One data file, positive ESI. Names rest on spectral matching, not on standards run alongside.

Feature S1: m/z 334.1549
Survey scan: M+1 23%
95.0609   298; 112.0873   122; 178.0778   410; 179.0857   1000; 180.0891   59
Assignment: Likely formula C20H19N3O2 ([M+H]+, ion C20H20N3O2+). Class: Fluorenes. (p = 0.99). Observed at 69 s. Collision energy 55.
Assigned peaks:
  95.0609: C5H7N2+
  112.0873: C5H10N3+
  178.0778: C14H10+•
  179.0857: C14H11+ loss of C6H9N3O2
Candidates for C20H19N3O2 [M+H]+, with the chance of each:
  O=C(NCCc1cnc[nH]1)OCC1c2ccccc2-c2ccccc21, p=30%
  other, p=70%

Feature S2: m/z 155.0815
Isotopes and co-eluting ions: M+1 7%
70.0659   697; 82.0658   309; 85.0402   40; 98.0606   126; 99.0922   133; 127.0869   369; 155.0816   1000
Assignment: Ion formula C7H11N2O2+; adduct and structure open. Class: Carboxylic acids and derivatives. (p = 1.00). Observed at 72 s. Collision energy 55.
Assigned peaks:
  70.0659: C4H8N+ loss of C3H3NO2
  82.0658: C5H8N+ loss of C2H3NO2
  85.0402: C3H5N2O+ loss of C4H6O
  98.0606: C5H8NO+ loss of C2H3NO
  99.0922: C5H11N2+ loss of C2O2
  127.0869: C6H11N2O+ loss of CO
  155.0816: C7H11N2O2+ precursor

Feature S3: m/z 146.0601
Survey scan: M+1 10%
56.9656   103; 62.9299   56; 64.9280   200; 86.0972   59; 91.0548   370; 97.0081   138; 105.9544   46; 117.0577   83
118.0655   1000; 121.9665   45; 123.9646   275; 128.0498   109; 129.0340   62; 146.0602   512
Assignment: Ion formula C9H8NO+; adduct and structure open. Possibly formed in the source. (p = 0.98). Observed at 128 s. Collision energy 55.
Assigned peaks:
  91.0548: C7H7+ loss of C2HNO
  118.0655: C8H8N+ loss of CO
  128.0498: C9H6N+ loss of H2O
  129.0340: C9H5O+ loss of NH3
  146.0602: C9H8NO+ precursor

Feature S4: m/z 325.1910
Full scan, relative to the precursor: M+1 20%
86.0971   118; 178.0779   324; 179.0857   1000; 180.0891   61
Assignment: Ion formula C20H25N2O2+; adduct and structure open. Class: Fluorenes. (p = 1.00). Observed at 69 s. Collision energy 55.
Assigned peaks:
  86.0971: C5H12N+
  178.0779: C14H10+•
  179.0857: C14H11+ loss of C6H14N2O2

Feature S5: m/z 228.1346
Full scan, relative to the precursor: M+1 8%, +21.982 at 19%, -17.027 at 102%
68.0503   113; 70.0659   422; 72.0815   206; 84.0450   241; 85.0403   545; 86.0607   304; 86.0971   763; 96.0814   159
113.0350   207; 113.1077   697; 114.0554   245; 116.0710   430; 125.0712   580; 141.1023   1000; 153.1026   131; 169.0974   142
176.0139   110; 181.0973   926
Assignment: Tentative composition C10H18N3O3+. Class: Carboxylic acids and derivatives. (p = 0.76). Observed at 123 s. Collision energy 55.
Assigned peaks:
  68.0503: C4H6N+ loss of C6H12N2O3
  70.0659: C4H8N+ loss of C6H10N2O3
  72.0815: C4H10N+ loss of C6H8N2O3
  84.0450: C4H6NO+ loss of C6H12N2O2
  85.0403: C3H5N2O+ loss of C7H13NO2
  86.0607: C4H8NO+ loss of C6H10N2O2
  86.0971: C5H12N+ loss of C5H6N2O3
  96.0814: C6H10N+ loss of C4H8N2O3
  113.0350: C4H5N2O2+ loss of C6H13NO
  113.1077: C6H13N2+ loss of C4H5NO3
  114.0554: C5H8NO2+ loss of C5H10N2O
  116.0710: C5H10NO2+ loss of C5H8N2O
  125.0712: C6H9N2O+ loss of C4H9NO2
  141.1023: C7H13N2O+ loss of C3H5NO2
  153.1026: C8H13N2O+ loss of C2H5NO2
  169.0974: C8H13N2O2+ loss of C2H5NO
  181.0973: C9H13N2O2+ loss of CH5NO

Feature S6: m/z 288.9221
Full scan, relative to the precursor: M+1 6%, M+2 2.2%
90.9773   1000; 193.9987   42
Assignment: Not annotated. Observed at 48 s. Collision energy 55.

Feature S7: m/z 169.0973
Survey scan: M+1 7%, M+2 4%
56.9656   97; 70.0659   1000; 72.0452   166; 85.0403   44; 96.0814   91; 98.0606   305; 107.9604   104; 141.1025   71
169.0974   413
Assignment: Likely formula C8H12N2O2 ([M+H]+, ion C8H13N2O2+). Class: Carboxylic acids and derivatives. (p = 0.96). Observed at 125 s. Collision energy 55.
Assigned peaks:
  70.0659: C4H8N+ loss of C4H5NO2
  72.0452: C3H6NO+ loss of C5H7NO
  85.0403: C3H5N2O+ loss of C5H8O
  96.0814: C6H10N+ loss of C2H3NO2
  98.0606: C5H8NO+ loss of C3H5NO
  141.1025: C7H13N2O+ loss of CO
  169.0974: C8H13N2O2+ precursor
Candidates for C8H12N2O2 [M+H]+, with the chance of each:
  Cyclo(-Ala-Pro), CC1N=C(O)C2CCCN2C1=O, p=49%
  3-methyl-6-prop-1-en-2-ylpiperazine-2,5-dione, C=C(C)C1NC(=O)C(C)NC1=O, p=9%
  3-cyclopropyl-6-methylpiperazine-2,5-dione, CC1NC(=O)C(C2CC2)NC1=O, p=6%
  3-methyl-6-prop-2-enylpiperazine-2,5-dione, C=CCC1NC(=O)C(C)NC1=O, p=3%
  other, p=33%

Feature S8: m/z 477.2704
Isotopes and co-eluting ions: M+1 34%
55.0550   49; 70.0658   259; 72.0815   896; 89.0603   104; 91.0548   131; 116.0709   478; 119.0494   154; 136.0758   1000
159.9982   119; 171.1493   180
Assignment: Ion formula C24H37N4O6+; adduct and structure open. (p = 0.99). Observed at 65 s. Collision energy 55.
Assigned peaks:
  55.0550: C4H7+
  70.0658: C4H8N+
  72.0815: C4H10N+
  91.0548: C7H7+
  116.0709: C5H10NO2+
  119.0494: C8H7O+
  136.0758: C8H10NO+
  171.1493: C9H19N2O+

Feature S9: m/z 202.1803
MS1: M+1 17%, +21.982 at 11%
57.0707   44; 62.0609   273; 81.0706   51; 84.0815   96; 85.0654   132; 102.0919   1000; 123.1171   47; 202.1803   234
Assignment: [M+H]+, C11H23NO2, CC1(C)CC(O)CC(C)(C)N1CCO, 4-Hydroxy-1-(2-hydroxyethyl)-2,2,6,6-tetramethylpiperidine [level 2] Stereochemistry is not determined. Observed at 56 s. Collision energy 55.
Assigned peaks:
  57.0707: C4H9+ loss of C7H15NO2
  62.0609: C2H8NO+ loss of C9H16O
  81.0706: C6H9+ loss of C5H15NO2
  84.0815: C5H10N+ tetrahydropyridinium (piperidine type)
  85.0654: C5H9O+ loss of C6H15NO
  102.0919: C5H12NO+ loss of C6H12O
  123.1171: C9H15+ loss of C2H9NO2
  202.1803: C11H24NO2+ precursor

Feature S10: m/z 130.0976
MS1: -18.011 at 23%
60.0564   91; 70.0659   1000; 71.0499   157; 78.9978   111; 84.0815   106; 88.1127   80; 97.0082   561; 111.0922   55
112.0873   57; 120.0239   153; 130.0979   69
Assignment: Ion formula C5H12N3O+; adduct and structure open. (p = 0.94). Observed at 56 s. Collision energy 55.
Assigned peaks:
  70.0659: C4H8N+ loss of CH4N2O
  71.0499: C4H7O+ loss of CH5N3
  112.0873: C5H10N3+ loss of H2O
  130.0979: C5H12N3O+ precursor
Candidates, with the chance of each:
  4-guanidinobutanal, N=C(N)NCCCC=O as [M+H]+, p=16%
  1-(diaminomethylidene)pyrrolidin-1-ium-2-ol, NC(N)=[N+]1CCCC1O as [M+H]+, p=3%
  other, p=81%

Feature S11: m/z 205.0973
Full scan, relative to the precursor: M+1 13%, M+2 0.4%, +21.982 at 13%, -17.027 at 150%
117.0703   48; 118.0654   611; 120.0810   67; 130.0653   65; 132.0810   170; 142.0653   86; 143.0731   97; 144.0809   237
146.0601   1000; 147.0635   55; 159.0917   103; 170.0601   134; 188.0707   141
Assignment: Neutral formula C11H12N2O2 ([M+H]+); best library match Tryptophan, SMILES NC(Cc1c[nH]c2ccccc12)C(=O)O. (Organoheterocyclic compounds > Indoles and derivatives). Observed at 71 s. Collision energy 55.
Assigned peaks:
  117.0703: C9H9+ loss of C2H4N2O2
  118.0654: C8H8N+ loss of C3H5NO2
  130.0653: C9H8N+ indolylmethyl (quinolinium)
  132.0810: C9H10N+ loss of C2H3NO2
  142.0653: C10H8N+ loss of CH5NO2
  144.0809: C10H10N+ loss of CH3NO2
  146.0601: C9H8NO+ loss of C2H5NO
  159.0917: C10H11N2+ tryptophan immonium
  170.0601: C11H8NO+ loss of H2O + NH3
  188.0707: C11H10NO2+ loss of NH3

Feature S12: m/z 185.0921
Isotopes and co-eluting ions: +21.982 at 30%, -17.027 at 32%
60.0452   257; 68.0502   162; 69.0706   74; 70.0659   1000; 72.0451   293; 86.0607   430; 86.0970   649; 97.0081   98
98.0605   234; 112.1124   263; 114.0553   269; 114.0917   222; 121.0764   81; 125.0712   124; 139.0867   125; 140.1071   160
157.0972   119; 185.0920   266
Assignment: Ion formula C8H13N2O3+; adduct and structure open. Class: Carboxylic acids and derivatives. (p = 1.00). Observed at 64 s. Collision energy 55.
Assigned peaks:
  60.0452: C2H6NO+ loss of C6H7NO2
  68.0502: C4H6N+ loss of C4H7NO3
  69.0706: C5H9+ loss of C3H4N2O3
  70.0659: C4H8N+ loss of C4H5NO3
  72.0451: C3H6NO+ loss of C5H7NO2
  86.0607: C4H8NO+ loss of C4H5NO2
  86.0970: C5H12N+ loss of C3HNO3
  98.0605: C5H8NO+ loss of C3H5NO2
  114.0553: C5H8NO2+ loss of C3H5NO
  114.0917: C6H12NO+ loss of C2HNO2
  121.0764: C7H9N2+ loss of CH2O2 + H2O
  125.0712: C6H9N2O+ loss of C2H4O2
  139.0867: C7H11N2O+ loss of CH2O2
  157.0972: C7H13N2O2+ loss of CO
  185.0920: C8H13N2O3+ precursor
Candidates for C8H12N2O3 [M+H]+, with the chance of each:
  S,R,R-cyclo(Ala, OHPro), CC1N=C(O)C2CC(O)CN2C1=O, p=22%
  O=C1NC(CO)C(=O)N2CCCC12, p=4%
  other, p=74%

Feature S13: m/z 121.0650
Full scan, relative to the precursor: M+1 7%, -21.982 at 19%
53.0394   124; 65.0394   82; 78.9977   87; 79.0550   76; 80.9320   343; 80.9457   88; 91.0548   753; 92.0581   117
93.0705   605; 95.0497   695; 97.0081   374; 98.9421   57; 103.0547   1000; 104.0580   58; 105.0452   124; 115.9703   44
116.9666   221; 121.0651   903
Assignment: Ion formula C8H9O+; adduct and structure open. Class: Benzene and substituted derivatives. (p = 0.99). Observed at 43 s. Collision energy 55.
Assigned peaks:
  53.0394: C4H5+ loss of C4H4O
  65.0394: C5H5+ loss of C3H4O
  79.0550: C6H7+ loss of C2H2O
  91.0548: C7H7+ loss of CH2O
  93.0705: C7H9+ loss of CO
  95.0497: C6H7O+ loss of C2H2
  103.0547: C8H7+ loss of H2O
  121.0651: C8H9O+ precursor

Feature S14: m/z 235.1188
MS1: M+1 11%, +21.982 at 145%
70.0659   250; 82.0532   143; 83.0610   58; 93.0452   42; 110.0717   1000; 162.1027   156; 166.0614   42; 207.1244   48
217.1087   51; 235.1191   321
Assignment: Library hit: Cyclo(his-pro); C11H14N4O2; [M+H]+; O=C1NC(Cc2cnc[nH]2)C(=O)N2CCCC12. Regioisomers cannot be ruled out by MS2. Belongs to Organic acids and derivatives > Carboxylic acids and derivatives. Observed at 55 s. Collision energy 55.
Assigned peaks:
  70.0659: C4H8N+ loss of C7H7N3O2
  83.0610: C4H7N2+ loss of C7H8N2O2
  93.0452: C5H5N2+ loss of C6H10N2O2
  110.0717: C5H8N3+ loss of C6H7NO2
  162.1027: C9H12N3+ loss of C2H3NO2
  166.0614: C7H8N3O2+ loss of C4H7N
  207.1244: C10H15N4O+ loss of CO
  217.1087: C11H13N4O+ loss of H2O
  235.1191: C11H15N4O2+ precursor

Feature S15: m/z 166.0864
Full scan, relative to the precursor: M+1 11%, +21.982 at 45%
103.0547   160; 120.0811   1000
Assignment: Putatively Phenylalanine (C9H11NO2, [M+H]+): NC(Cc1ccccc1)C(=O)O. Belongs to Organic acids and derivatives > Carboxylic acids and derivatives. Observed at 69 s. Collision energy 55.
Assigned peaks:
  103.0547: C8H7+ loss of CH5NO2
  120.0811: C8H10N+ loss of CH2O2

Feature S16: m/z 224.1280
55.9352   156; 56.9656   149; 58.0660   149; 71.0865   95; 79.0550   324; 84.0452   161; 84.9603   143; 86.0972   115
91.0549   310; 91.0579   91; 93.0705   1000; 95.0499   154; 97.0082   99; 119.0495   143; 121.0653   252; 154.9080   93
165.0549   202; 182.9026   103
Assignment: Ion formula C12H18NO3+; adduct and structure open. (p = 0.93). Observed at 100 s. Collision energy 55.
Assigned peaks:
  58.0660: C3H8N+ loss of C9H10O3
  71.0865: C5H11+ loss of C7H7NO3
  79.0550: C6H7+ loss of C6H11NO3
  84.0452: C4H6NO+ loss of C8H12O2
  86.0972: C5H12N+ loss of C7H6O3
  91.0549: C7H7+ loss of C5H11NO3
  93.0705: C7H9+ loss of C5H9NO3
  95.0499: C6H7O+ loss of C6H11NO2
  119.0495: C8H7O+ loss of C4H11NO2
  121.0653: C8H9O+ loss of C4H9NO2
  165.0549: C9H9O3+ loss of C3H9N

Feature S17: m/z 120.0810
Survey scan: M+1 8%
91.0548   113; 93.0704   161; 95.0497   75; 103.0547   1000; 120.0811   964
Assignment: Ion formula C8H10N+; adduct and structure open. Possibly formed in the source. (p = 1.00). Observed at 70 s. Collision energy 55.
Assigned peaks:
  91.0548: C7H7+ loss of CH3N
  93.0704: C7H9+ loss of HCN
  103.0547: C8H7+ loss of NH3
  120.0811: C8H10N+ precursor

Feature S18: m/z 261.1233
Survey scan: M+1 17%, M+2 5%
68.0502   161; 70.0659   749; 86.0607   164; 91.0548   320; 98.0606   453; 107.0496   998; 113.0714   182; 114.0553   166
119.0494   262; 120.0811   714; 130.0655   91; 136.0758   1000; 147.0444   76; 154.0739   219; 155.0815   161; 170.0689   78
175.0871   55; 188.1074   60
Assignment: C14H16N2O3, [M+H]+: cyclo(tyrosyl-prolyl) or an isomer (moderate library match). O=C1C(Cc2ccc(O)cc2)N=C(O)C2CCCN12. Belongs to Organic acids and derivatives > Carboxylic acids and derivatives. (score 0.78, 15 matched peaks). Observed at 74 s. Collision energy 55.
Assigned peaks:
  70.0659: C4H8N+ loss of C10H9NO3
  91.0548: C7H7+ loss of C7H10N2O3
  98.0606: C5H8NO+ loss of C9H9NO2
  107.0496: C7H7O+ loss of C7H10N2O2
  113.0714: C5H9N2O+ loss of C9H8O2
  114.0553: C5H8NO2+ loss of C9H9NO
  119.0494: C8H7O+ loss of C6H10N2O2
  136.0758: C8H10NO+ loss of C6H7NO2
  147.0444: C9H7O2+ loss of C5H10N2O
  154.0739: C7H10N2O2+•
  155.0815: C7H11N2O2+ loss of C7H6O
  188.1074: C12H14NO+ loss of C2H3NO2

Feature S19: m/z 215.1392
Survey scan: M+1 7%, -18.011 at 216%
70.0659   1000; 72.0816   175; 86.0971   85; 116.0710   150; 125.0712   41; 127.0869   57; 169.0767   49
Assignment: Likely formula C10H18N2O3 ([M+H]+, ion C10H19N2O3+). Class: Carboxylic acids and derivatives. (p = 0.92). Observed at 68 s. Collision energy 55.
Assigned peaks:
  70.0659: C4H8N+ loss of C6H11NO3
  72.0816: C4H10N+ loss of C6H9NO3
  86.0971: C5H12N+ loss of C5H7NO3
  116.0710: C5H10NO2+ loss of C5H9NO
  125.0712: C6H9N2O+ loss of C4H10O2
  127.0869: C6H11N2O+ loss of C4H8O2

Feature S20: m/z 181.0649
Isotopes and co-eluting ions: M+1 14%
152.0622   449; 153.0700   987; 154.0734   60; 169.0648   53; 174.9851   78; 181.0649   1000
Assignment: Ion formula C13H9O+; adduct and structure open. (p = 1.00). Observed at 43 s. Collision energy 55.
Assigned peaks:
  152.0622: C12H8+•
  153.0700: C12H9+ loss of CO
  181.0649: C13H9O+ precursor

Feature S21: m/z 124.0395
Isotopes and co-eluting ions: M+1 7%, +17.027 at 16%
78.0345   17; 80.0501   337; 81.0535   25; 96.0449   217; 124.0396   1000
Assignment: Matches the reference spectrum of nicotinic acid. Formula C6H5NO2, ion [M+H]+, structure O=C(O)c1cccnc1. Ambiguous: Isonicotinic acid (O=C(O)c1ccncc1) fits too. Compound class: Pyridines and derivatives. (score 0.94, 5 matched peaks). Observed at 61 s. Collision energy 55.
Assigned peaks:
  78.0345: C5H4N+ loss of CH2O2
  80.0501: C5H6N+ loss of CO2
  96.0449: C5H6NO+ loss of CO
  124.0396: C6H6NO2+ precursor

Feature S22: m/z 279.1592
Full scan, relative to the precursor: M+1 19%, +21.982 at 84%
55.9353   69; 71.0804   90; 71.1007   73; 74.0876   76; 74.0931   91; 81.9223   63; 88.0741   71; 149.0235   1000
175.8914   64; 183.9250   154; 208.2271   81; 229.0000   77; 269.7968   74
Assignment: Ion formula C16H23O4+; adduct and structure open. Class: Benzene and substituted derivatives. (p = 0.95). Observed at 47 s. Collision energy 55.
Assigned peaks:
  149.0235: C8H5O3+ loss of C8H18O
Candidates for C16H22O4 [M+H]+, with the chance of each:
  Octyl hydrogen phthalate, CCCCCCCCOC(=O)c1ccccc1C(=O)O, p=13%
  Diisobutyl phthalate, CC(C)COC(=O)c1ccccc1C(=O)OCC(C)C, p=6%
  Dibutyl phthalate, CCCCOC(=O)c1ccccc1C(=O)OCCCC, p=6%
  other, p=75%

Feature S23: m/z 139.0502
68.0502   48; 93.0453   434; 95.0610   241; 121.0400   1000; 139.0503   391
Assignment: Urocanic acid, C6H6N2O2, [M+H]+, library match (level 2). SMILES O=C(O)C=Cc1cnc[nH]1. (Organoheterocyclic compounds / Azoles). Observed at 55 s. Collision energy 55.
Assigned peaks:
  68.0502: C4H6N+ loss of C2HNO2
  93.0453: C5H5N2+ loss of CH2O2
  95.0610: C5H7N2+ loss of CO2
  121.0400: C6H5N2O+ loss of H2O
  139.0503: C6H7N2O2+ precursor

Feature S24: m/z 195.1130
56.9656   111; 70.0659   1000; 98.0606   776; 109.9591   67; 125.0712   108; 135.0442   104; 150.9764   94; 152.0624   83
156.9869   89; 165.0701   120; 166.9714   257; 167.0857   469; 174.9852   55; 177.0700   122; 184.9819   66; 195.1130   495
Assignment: Ion formula C10H15N2O2+; adduct and structure open. (p = 0.94). Observed at 131 s. Collision energy 55.
Assigned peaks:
  70.0659: C4H8N+ loss of C6H7NO2
  98.0606: C5H8NO+ loss of C5H7NO
  125.0712: C6H9N2O+ loss of C4H6O
  135.0442: C8H7O2+ loss of C2H8N2
  195.1130: C10H15N2O2+ precursor

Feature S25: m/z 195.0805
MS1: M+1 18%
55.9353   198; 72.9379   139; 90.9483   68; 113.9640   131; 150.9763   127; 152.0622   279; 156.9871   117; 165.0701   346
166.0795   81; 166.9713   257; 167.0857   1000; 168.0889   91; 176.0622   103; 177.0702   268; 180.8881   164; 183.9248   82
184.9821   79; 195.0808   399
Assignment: Ion formula C14H11O+; adduct and structure open. (p = 0.96). Observed at 33 s. Collision energy 55.
Assigned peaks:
  152.0622: C12H8+•
  165.0701: C13H9+ loss of CH2O
  167.0857: C13H11+ loss of CO
  176.0622: C14H8+•
  177.0702: C14H9+ loss of H2O
  195.0808: C14H11O+ precursor

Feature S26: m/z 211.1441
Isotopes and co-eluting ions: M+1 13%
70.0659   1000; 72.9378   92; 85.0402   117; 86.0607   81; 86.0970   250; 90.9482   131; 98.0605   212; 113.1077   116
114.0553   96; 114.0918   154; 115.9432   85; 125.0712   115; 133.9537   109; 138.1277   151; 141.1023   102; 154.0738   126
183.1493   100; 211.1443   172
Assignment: Level 3: C11H18N2O2 | [M+H]+ | Cyclo(proline-leucine) or isomer | CC(C)CC1NC(=O)C2CCCN2C1=O. (Organic acids and derivatives > Carboxylic acids and derivatives). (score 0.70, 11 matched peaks). Observed at 76 s. Collision energy 55.
Assigned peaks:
  70.0659: C4H8N+ loss of C7H11NO2
  86.0970: C5H12N+ loss of C6H7NO2
  98.0605: C5H8NO+ loss of C6H11NO
  114.0918: C6H12NO+ loss of C5H7NO
  138.1277: C9H16N+ loss of C2H3NO2
  154.0738: C7H10N2O2+•
  183.1493: C10H19N2O+ loss of CO
  211.1443: C11H19N2O2+ precursor

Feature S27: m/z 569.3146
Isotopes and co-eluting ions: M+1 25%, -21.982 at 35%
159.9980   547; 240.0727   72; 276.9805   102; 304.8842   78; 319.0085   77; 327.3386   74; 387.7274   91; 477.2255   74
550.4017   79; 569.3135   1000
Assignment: No annotation. Observed at 88 s. Collision energy 55.

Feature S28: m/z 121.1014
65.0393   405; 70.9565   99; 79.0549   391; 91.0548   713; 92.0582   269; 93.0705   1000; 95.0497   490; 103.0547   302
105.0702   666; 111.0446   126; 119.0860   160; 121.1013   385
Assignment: Ion formula C9H13+; adduct and structure open. (p = 1.00). Observed at 30 s. Collision energy 55.
Assigned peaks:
  65.0393: C5H5+ loss of C4H8
  79.0549: C6H7+ loss of C3H6
  91.0548: C7H7+ loss of C2H6
  93.0705: C7H9+ loss of C2H4
  105.0702: C8H9+ loss of CH4
  121.1013: C9H13+ precursor

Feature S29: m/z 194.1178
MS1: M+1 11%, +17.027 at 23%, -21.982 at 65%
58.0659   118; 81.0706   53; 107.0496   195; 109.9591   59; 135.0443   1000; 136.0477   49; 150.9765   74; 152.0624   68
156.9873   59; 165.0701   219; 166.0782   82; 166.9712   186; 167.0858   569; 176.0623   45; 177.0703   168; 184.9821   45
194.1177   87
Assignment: Ion formula C11H16NO2+; adduct and structure open. (p = 0.99). Observed at 48 s. Collision energy 55.
Assigned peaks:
  58.0659: C3H8N+ loss of C8H8O2
  81.0706: C6H9+ loss of C5H7NO2
  107.0496: C7H7O+ loss of C4H9NO
  135.0443: C8H7O2+ loss of C3H9N
  194.1177: C11H16NO2+ precursor

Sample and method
Species: Bacteroides thetaiotaomicron
Mass spectrometer: Thermo Q-Exactive HF
Method: Fmoc-derivatization-LC-HRMS
Material: microbial cells
Treatment: 13C-labelled inulin tracer
Time: 24 h
Strain: ATCC 29148
Run details: sample source: Bacteroides thetaiotaomicron cells
Study: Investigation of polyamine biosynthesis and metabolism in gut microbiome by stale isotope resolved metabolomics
